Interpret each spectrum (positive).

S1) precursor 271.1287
(110.0601 : 7) = C6H8NO+ (loss of C6H11NO4); (122.0601 : 4) = C7H8NO+ (loss of C5H11NO4); (123.0442 : 3); (132.0445 : 3); (138.0551 : 32) = C7H8NO2+ (loss of C5H11NO3);
(139.0585 : 3); (150.0551 : 4); (166.0500 : 100) = C8H8NO3+ (loss of C4H11NO2); (167.0535 : 11); (194.0449 : 17) = C9H8NO4+ (loss of C3H11NO);
(218.0815 : 3); (226.0712 : 11) = C10H12NO5+ (loss of C2H7N)
Interpretation: Ion formula probably C12H19N2O5+. (p = 0.52). It comes off at 1.9 min.
Possible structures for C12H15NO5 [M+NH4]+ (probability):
11% CCOC1Oc2cc(OC)ccc2N(OC)C1=O (in silico)
89% not listed

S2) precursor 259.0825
(98.9754 : 2); (116.9861 : 1); (150.0569 : 1); (158.9965 : 3); (170.0714 : 2) = C10H8N3+ (loss of C2H3NO3);
(177.0071 : 2); (178.0499 : 7) = C9H8NO3+ (loss of C3H3N3); (188.0819 : 13) = C10H10N3O+ (loss of C2HNO2); (189.0854 : 2); (190.1004 : 1);
(214.0643 : 2); (216.0777 : 2) = C11H10N3O2+ (loss of HNCO); (231.0874 : 1) = C11H11N4O2+ (loss of CO); (232.0718 : 14) = C11H10N3O3+ (loss of HCN); (233.0752 : 2);
(234.0878 : 1); (241.0766 : 1); (243.0806 : 1); (259.0825 : 100) = precursor
Interpretation: Ion C12H11N4O3+, likely [M+H]+ of C12H10N4O3; structure open. (p = 0.93). It comes off at 1.9 min.
Possible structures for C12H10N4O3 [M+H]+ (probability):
9% 8-methoxy-7-methyl-1H-benzo[g]pteridine-2,4-dione, COc1cc2nc3[nH]c(=O)[nH]c(=O)c3nc2cc1C
7% 11-hydroxylumichrome, Cc1cc2nc3[nH]c(=O)[nH]c(=O)c3nc2cc1CO
84% not listed

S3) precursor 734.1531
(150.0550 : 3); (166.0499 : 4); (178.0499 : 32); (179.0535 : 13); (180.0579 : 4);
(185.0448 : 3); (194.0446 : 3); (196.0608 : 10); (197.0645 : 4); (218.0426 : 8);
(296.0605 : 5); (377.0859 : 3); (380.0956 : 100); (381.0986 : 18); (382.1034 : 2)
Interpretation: Unknown. It comes off at 1.9 min.

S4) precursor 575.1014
(86.0610 : 5); (98.9762 : 4); (116.9871 : 4); (219.0211 : 14); (237.0284 : 17);
(271.0467 : 4); (279.0413 : 4); (287.0541 : 8); (299.0536 : 7); (309.0029 : 5);
(309.0362 : 100) = C15H10NaO6+; (310.0399 : 20); (313.0580 : 12); (314.0648 : 32) = C13H14O9+•; (327.0471 : 24) = C15H12NaO7+;
(328.0553 : 4); (329.0674 : 4); (331.0749 : 5); (368.0768 : 9); (412.9601 : 5);
(430.1162 : 8); (471.0891 : 11) = C21H20NaO11+ (loss of C3H4O4); (472.1025 : 4); (513.0278 : 3); (513.0998 : 65) = C23H22NaO12+ (loss of CH2O3);
(514.1036 : 22); (515.1129 : 2); (531.1188 : 4); (531.2362 : 5); (557.0898 : 27) = C24H22NaO14+ (loss of H2O);
(558.1041 : 6); (575.1005 : 25) = precursor
Interpretation: Ion C24H24NaO15+, likely [M+Na]+ of C24H24O15; structure open. (p = 0.91). It comes off at 2.2 min.

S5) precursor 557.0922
(100.0765 : 2); (137.0613 : 5); (163.0768 : 2); (209.0823 : 2); (287.0547 : 11) = C15H11O6+;
(293.0454 : 2); (309.0016 : 5); (309.0363 : 100) = C15H10NaO6+; (310.0399 : 17); (390.1754 : 6);
(390.6767 : 5); (471.0982 : 5); (513.1001 : 65) = C23H22NaO12+ (loss of CO2); (514.1056 : 20); (515.1119 : 2);
(557.0892 : 15) = precursor
Interpretation: Ion C24H22NaO14+, likely [M+Na]+ of C24H22O14; structure open. (p = 0.97). It comes off at 2.2 min.

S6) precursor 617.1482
(78.9067 : 2); (85.0293 : 6) = C4H5O2+; (109.0302 : 2); (127.0403 : 2); (134.0607 : 2);
(149.0609 : 3); (161.0605 : 2); (177.0564 : 3); (181.0885 : 3); (183.1513 : 2);
(191.0729 : 2); (193.0879 : 3); (209.0846 : 11); (229.0519 : 3); (245.1528 : 3);
(257.0443 : 63) = C14H9O5+; (285.0391 : 22) = C15H9O6+; (287.0305 : 2); (287.0547 : 12) = C15H11O6+; (288.0597 : 2);
(321.0422 : 7) = C9H14NaO11+; (351.0548 : 9); (361.0313 : 8) = C18H10NaO7+; (381.0656 : 8); (435.0772 : 8) = C16H19O14+ (loss of C11H11NaO);
(436.0850 : 3); (453.0791 : 58) = C21H18NaO10+ (loss of C6H12O5); (454.0822 : 16); (471.0901 : 65) = C21H20NaO11+ (loss of C6H10O4); (472.0929 : 19);
(497.1166 : 2); (498.0049 : 2); (555.6890 : 2); (581.1348 : 3); (599.1443 : 6);
(617.1478 : 100) = precursor
Interpretation: Ion C27H30NaO15+, likely [M+Na]+ of C27H30O15; structure open. (p = 0.94). It comes off at 2.3 min.
Possible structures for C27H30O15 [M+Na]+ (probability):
14% CC1OC(OC2C(c3c(O)cc(O)c4c(=O)c(O)c(-c5ccc(O)cc5)oc34)OC(CO)C(O)C2O)C(O)C(O)C1O
5% Orientin 2''-O-rhamnoside, CC1OC(OC2C(c3c(O)cc(O)c4c(=O)cc(-c5ccc(O)c(O)c5)oc34)OC(CO)C(O)C2O)C(O)C(O)C1O
3% 2''-O-rhamnosylisoorietin, CC1OC(OC2C(c3c(O)cc4oc(-c5ccc(O)c(O)c5)cc(=O)c4c3O)OC(CO)C(O)C2O)C(O)C(O)C1O
78% not listed

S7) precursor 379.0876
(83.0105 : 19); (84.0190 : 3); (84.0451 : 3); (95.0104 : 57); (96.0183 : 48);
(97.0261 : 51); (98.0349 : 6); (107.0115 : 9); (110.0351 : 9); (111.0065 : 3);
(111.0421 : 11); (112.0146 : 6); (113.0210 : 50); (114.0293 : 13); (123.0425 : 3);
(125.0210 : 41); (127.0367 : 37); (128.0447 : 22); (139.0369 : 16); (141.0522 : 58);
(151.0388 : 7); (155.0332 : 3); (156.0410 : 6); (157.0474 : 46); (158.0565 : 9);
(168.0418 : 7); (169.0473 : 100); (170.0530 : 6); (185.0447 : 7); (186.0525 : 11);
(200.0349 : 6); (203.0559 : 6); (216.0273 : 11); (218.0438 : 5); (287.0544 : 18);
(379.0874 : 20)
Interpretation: No confident match or formula. It comes off at 2.4 min.

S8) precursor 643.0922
(153.0202 : 3); (171.0311 : 3); (184.0756 : 3); (287.0547 : 14) = C15H11O6+; (288.0633 : 3);
(303.0901 : 3); (304.0951 : 3); (308.9868 : 3); (309.0028 : 4); (309.0365 : 100) = C15H10NaO6+;
(310.0397 : 20); (327.0528 : 3); (513.1005 : 23); (514.1036 : 8); (555.1119 : 16);
(556.1125 : 5); (557.0938 : 7) = C26H21O14+ (loss of CH3NaO3); (599.1135 : 3)
Interpretation: Ion C27H24NaO17+, likely [M+Na]+ of C27H24O17; structure open. (p = 0.97). It comes off at 2.4 min.

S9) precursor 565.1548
(130.0516 : 20); (137.0249 : 24); (177.0329 : 51); (303.0536 : 20); (311.0607 : 20) = C10H15O11+;
(323.0602 : 33) = C11H15O11+; (337.0750 : 21) = C12H17O11+; (341.0723 : 33) = C11H17O12+; (353.0667 : 57) = C19H13O7+; (365.0643 : 35);
(379.0884 : 24) = C14H19O12+ (loss of C12H10O2); (391.0879 : 21) = C15H19O12+ (loss of C11H10O2); (395.0762 : 72); (396.0881 : 12) = C14H20O13+•; (397.0934 : 11) = C21H17O8+ (loss of C5H12O6);
(403.0903 : 27); (407.0837 : 25) = C15H19O13+ (loss of C11H10O); (409.0987 : 29) = C15H21O13+ (loss of C11H8O); (413.0901 : 11); (421.0931 : 56) = C23H17O8+ (loss of C3H12O6);
(425.0966 : 18); (439.1017 : 43) = C23H19O9+ (loss of C3H10O5); (443.1075 : 25); (445.1018 : 24); (449.0932 : 24) = C17H21O14+ (loss of C9H8);
(457.1117 : 11) = C23H21O10+ (loss of C3H8O4); (461.1170 : 19); (463.1080 : 23) = C18H23O14+ (loss of C8H6); (467.0987 : 42) = C24H19O10+ (loss of C2H10O4); (475.1108 : 27) = C19H23O14+ (loss of C7H6);
(485.1182 : 34); (493.1144 : 46) = C26H21O10+ (loss of H8O4); (511.1234 : 100) = C26H23O11+ (loss of 3 H2O); (512.1293 : 34); (529.1353 : 66) = C26H25O12+ (loss of 2 H2O);
(530.1463 : 26)
Interpretation: Ion C26H29O14+, likely [M+H]+ of C26H28O14; structure open. Class: Flavonoids. (p = 0.94). It comes off at 2.5 min.
Possible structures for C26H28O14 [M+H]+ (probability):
17% CC1OC(c2c(O)c(C3OCC(O)C(O)C3O)c3oc(-c4ccc(O)c(O)c4)cc(=O)c3c2O)C(O)C(O)C1O
10% CC1OC(c2c(O)c(C3OCC(O)C(O)C3O)c(O)c3c(=O)cc(-c4ccc(O)c(O)c4)oc23)C(O)C(O)C1O
73% not listed

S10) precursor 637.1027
(81.0337 : 10) = C5H5O+; (85.0288 : 5) = C4H5O2+; (87.0078 : 8) = C3H3O3+; (97.0286 : 13) = C5H5O2+; (99.0442 : 5) = C5H7O2+;
(105.0196 : 7); (109.0286 : 32) = C6H5O2+; (127.0391 : 47) = C6H7O3+; (128.0440 : 3); (137.0238 : 9) = C7H5O3+;
(140.0702 : 3); (145.0513 : 3); (159.0292 : 4) = C6H7O5+; (213.0429 : 3); (231.0535 : 3);
(257.0486 : 4); (285.0391 : 38) = C15H9O6+; (286.0441 : 10); (287.0590 : 5); (301.0215 : 3);
(301.0388 : 4) = C8H13O12+; (301.0703 : 83) = C16H13O6+; (302.0737 : 18); (303.0171 : 5); (303.0493 : 100) = C15H11O7+;
(304.0529 : 21); (315.0542 : 3); (339.0563 : 3); (351.0506 : 14) = C19H11O7+; (369.0615 : 10) = C19H13O8+;
(393.0617 : 22) = C21H13O8+; (394.0642 : 7); (411.0717 : 6) = C21H15O9+; (447.3477 : 4); (479.0617 : 4) = C24H15O11+ (loss of C3H10O7);
(497.0729 : 5) = C24H17O12+ (loss of C3H8O6)
Interpretation: Ion C27H25O18+, likely [M+H]+ of C27H24O18; structure open. Class: Flavonoids. (p = 0.93). It comes off at 2.5 min.

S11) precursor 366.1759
(79.0911 : 4); (85.0286 : 100) = C4H5O2+; (87.0085 : 19) = C3H3O3+; (97.0288 : 30) = C5H5O2+; (99.0451 : 16) = C5H7O2+;
(105.0183 : 74) = C3H5O4+; (109.0294 : 17) = C6H5O2+; (127.0391 : 72) = C6H7O3+; (136.0620 : 37); (145.0516 : 25);
(159.0305 : 8); (171.1402 : 5); (202.0561 : 5) = C4H12NO8+ (loss of C11H16O); (231.0536 : 18); (243.0909 : 5);
(287.0583 : 6); (325.0745 : 7); (345.0599 : 5); (348.2069 : 6); (361.0290 : 10)
Interpretation: Ion formula C15H28NO9+; adduct and structure open. (p = 0.98). It comes off at 2.7 min.

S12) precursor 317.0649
(85.0295 : 1); (137.0237 : 1); (139.0408 : 1); (151.0414 : 1); (153.0185 : 3) = C7H5O4+ (loss of C9H8O3);
(163.0392 : 2); (165.0209 : 1); (229.0497 : 1) = C13H9O4+ (loss of C3H4O3); (245.0480 : 1); (246.0555 : 1);
(257.0448 : 2) = C14H9O5+ (loss of C2H4O2); (258.0520 : 1); (272.0915 : 2); (273.0404 : 1) = C14H9O6+ (loss of C2H4O); (274.0468 : 4) = C14H10O6+•;
(285.0394 : 5) = C15H9O6+ (loss of CH4O); (286.0475 : 1); (302.0110 : 1); (302.0417 : 15) = C15H10O7+•; (303.0453 : 3);
(317.0656 : 100) = precursor
Interpretation: Putatively Isorhamnetin (C16H12O7, [M+H]+): COc1cc(-c2oc3cc(O)cc(O)c3c(=O)c2O)ccc1O The isomer Tamarixetin (COc1ccc(-c2oc3cc(O)cc(O)c3c(=O)c2O)cc1O) fits about as well. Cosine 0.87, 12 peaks. It comes off at 2.8 min.

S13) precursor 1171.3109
(85.0286 : 12) = C4H5O2+; (287.0594 : 10) = C8H15O11+; (299.0543 : 55) = C16H11O6+; (300.0636 : 10) = C16H12O6+•; (311.0580 : 4);
(313.0735 : 3); (323.0606 : 9) = C11H15O11+; (325.0757 : 8) = C11H17O11+; (327.0537 : 3); (329.0666 : 14) = C17H13O7+;
(330.0722 : 2); (339.0579 : 2); (339.0877 : 13) = C19H15O6+; (340.0930 : 3); (351.0541 : 3);
(353.0310 : 2); (353.0721 : 10) = C12H17O12+; (354.0761 : 2); (367.0809 : 20) = C20H15O7+; (369.0661 : 8) = C12H17O13+;
(370.0683 : 2); (377.0700 : 3); (395.0766 : 70) = C21H15O8+; (396.0805 : 15); (413.0869 : 98) = C21H17O9+;
(414.0899 : 23); (431.0977 : 100) = C21H19O10+; (432.1022 : 17); (449.1082 : 66) = C21H21O11+; (450.1149 : 14) = C21H22O11+•;
(468.0871 : 2)
Interpretation: Ion formula C54H59O29+; adduct and structure open. Another ion of the same compound would help confirm this. (p = 0.90). It comes off at 2.8 min.

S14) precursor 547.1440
(117.0923 : 20); (295.0593 : 84) = C17H11O5+; (307.0597 : 67) = C18H11O5+; (321.0808 : 23) = C12H17O10+; (325.0703 : 69) = C18H13O6+;
(333.0803 : 19) = C13H17O10+; (337.0698 : 52) = C19H13O6+; (349.0705 : 66) = C20H13O6+ (loss of C6H14O7); (350.0819 : 21); (351.0926 : 25) = C13H19O11+ (loss of C13H8O2);
(361.0711 : 26); (363.0927 : 23) = C14H19O11+ (loss of C12H8O2); (367.0884 : 27) = C13H19O12+ (loss of C13H8O); (375.0924 : 24) = C15H19O11+ (loss of C11H8O2); (379.0816 : 100) = C21H15O7+ (loss of C5H12O6);
(380.0857 : 33); (391.0819 : 51); (393.0972 : 30) = C22H17O7+ (loss of C4H10O6); (397.0915 : 50) = C21H17O8+ (loss of C5H10O5); (403.0803 : 27) = C23H15O7+ (loss of C3H12O6);
(409.0916 : 50) = C22H17O8+ (loss of C4H10O5); (421.0923 : 58) = C23H17O8+ (loss of C3H10O5); (422.1027 : 20); (427.1028 : 26) = C22H19O9+ (loss of C4H8O4); (439.1023 : 65) = C23H19O9+ (loss of C3H8O4);
(440.1127 : 19) = C23H20O9+•; (447.1140 : 21) = C18H23O13+ (loss of C8H4); (451.1118 : 21); (465.1257 : 22); (475.1047 : 41) = C26H19O9+ (loss of H8O4);
(481.1224 : 20); (493.1149 : 63) = C26H21O10+ (loss of 3 H2O); (494.1264 : 25); (511.1237 : 62) = C26H23O11+ (loss of 2 H2O); (512.1302 : 27) = C26H24O11+•;
(529.1348 : 57) = C26H25O12+ (loss of H2O)
Interpretation: Ion C26H27O13+, likely [M+H]+ of C26H26O13; structure open. Class: Flavonoids. (p = 0.79). It comes off at 2.8 min.

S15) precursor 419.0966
(85.0285 : 10) = C4H5O2+; (166.0513 : 2); (249.1480 : 12); (287.0258 : 5); (287.0547 : 100) = C15H11O6+ (loss of C5H8O4);
(288.0579 : 18); (331.0276 : 10); (403.0444 : 2)
Interpretation: Ion formula C20H19O10+; adduct and structure open. (p = 0.98). It comes off at 2.9 min.

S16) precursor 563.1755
(85.0286 : 9) = C4H5O2+; (109.0287 : 6) = C6H5O2+; (127.0391 : 9) = C6H7O3+; (159.0290 : 5) = C6H7O5+; (295.0588 : 5) = C17H11O5+;
(302.0423 : 4); (303.0482 : 4); (307.0595 : 7) = C18H11O5+; (313.0700 : 4) = C17H13O6+; (317.0654 : 100) = C16H13O7+;
(325.0713 : 8) = C18H13O6+; (337.0702 : 17) = C19H13O6+; (349.0709 : 8); (351.0865 : 4) = C20H15O6+; (363.0862 : 6);
(375.0859 : 8); (379.0812 : 15); (381.0965 : 6) = C21H17O7+ (loss of C6H14O6); (387.0870 : 7); (393.0966 : 5);
(405.0968 : 22); (406.1003 : 7); (423.1077 : 15); (424.1120 : 5); (429.0962 : 6) = C25H17O7+ (loss of C2H14O6);
(441.1176 : 9) = C23H21O9+ (loss of C4H10O4); (447.1076 : 14) = C25H19O8+ (loss of C2H12O5); (465.1173 : 11) = C25H21O9+ (loss of C2H10O4); (466.1222 : 5); (473.1232 : 8) = C27H21O8+ (loss of H10O5);
(483.1286 : 11) = C25H23O10+ (loss of C2H8O3); (491.1347 : 8) = C27H23O9+ (loss of H8O4); (509.1452 : 18) = C27H25O10+ (loss of 3 H2O); (510.1471 : 6); (527.1552 : 14) = C27H27O11+ (loss of 2 H2O);
(528.1594 : 4)
Interpretation: Ion C27H31O13+, likely [M+H]+ of C27H30O13; structure open. (p = 0.96). It comes off at 2.9 min.

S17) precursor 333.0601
(137.0235 : 28) = C7H5O3+ (loss of C9H8O5); (138.0287 : 3); (223.0240 : 3); (255.1169 : 4); (273.0392 : 100) = C14H9O6+ (loss of C2H4O2);
(274.0428 : 20); (275.0497 : 2)
Interpretation: Ion C16H13O8+, likely [M+H]+ of C16H12O8; structure open. (p = 0.93). It comes off at 2.9 min.
Possible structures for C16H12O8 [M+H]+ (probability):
13% COC(=O)C12Oc3cccc(O)c3C(=O)C1=C(O)OC=C(C)C2=O
4% COC1(C(=O)c2ccc(O)c(O)c2)Oc2cc(O)cc(O)c2C1=O
3% Xanthepinone, COC(=O)C1(O)C(=O)C(C)=COc2oc3cccc(O)c3c(=O)c21
80% not listed

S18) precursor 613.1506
(81.0703 : 3) = C6H9+; (85.0288 : 11) = C4H5O2+; (86.0976 : 4); (87.0448 : 4) = C4H7O2+; (89.0603 : 4) = C4H9O2+;
(92.9252 : 3); (99.0686 : 8); (114.0564 : 4); (202.0896 : 15); (204.1044 : 5);
(287.0594 : 17) = C8H15O11+; (289.1443 : 5) = C17H21O4+; (329.0692 : 16) = C8H18NaO12+; (335.0545 : 11); (340.0860 : 5);
(347.0535 : 48); (348.0614 : 8); (363.0521 : 8); (364.0570 : 5); (365.0692 : 16) = C11H18NaO12+;
(375.0522 : 4) = C12H16NaO12+; (393.0627 : 7); (395.0777 : 4); (396.1129 : 4); (411.1023 : 6);
(412.1067 : 5); (423.0815 : 6); (428.1393 : 6); (448.1278 : 8); (449.0934 : 21) = C17H21O14+ (loss of C11H9Na);
(467.0947 : 61) = C22H20NaO10+ (loss of C6H10O4); (468.1071 : 23) = C24H20O10+•; (469.1105 : 4); (511.1286 : 6); (613.1536 : 100) = precursor
Interpretation: Ion C28H30NaO14+, likely [M+Na]+ of C28H30O14; structure open. (p = 0.93). It comes off at 3.1 min.

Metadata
Sample origin: Zea mays with Bacillus subtilis
Instrument: Q-Exactive
Preparation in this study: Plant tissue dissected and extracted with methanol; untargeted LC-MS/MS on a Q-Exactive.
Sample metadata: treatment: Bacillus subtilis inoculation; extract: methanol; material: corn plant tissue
Data set: Corn-Bacillus Interaction V
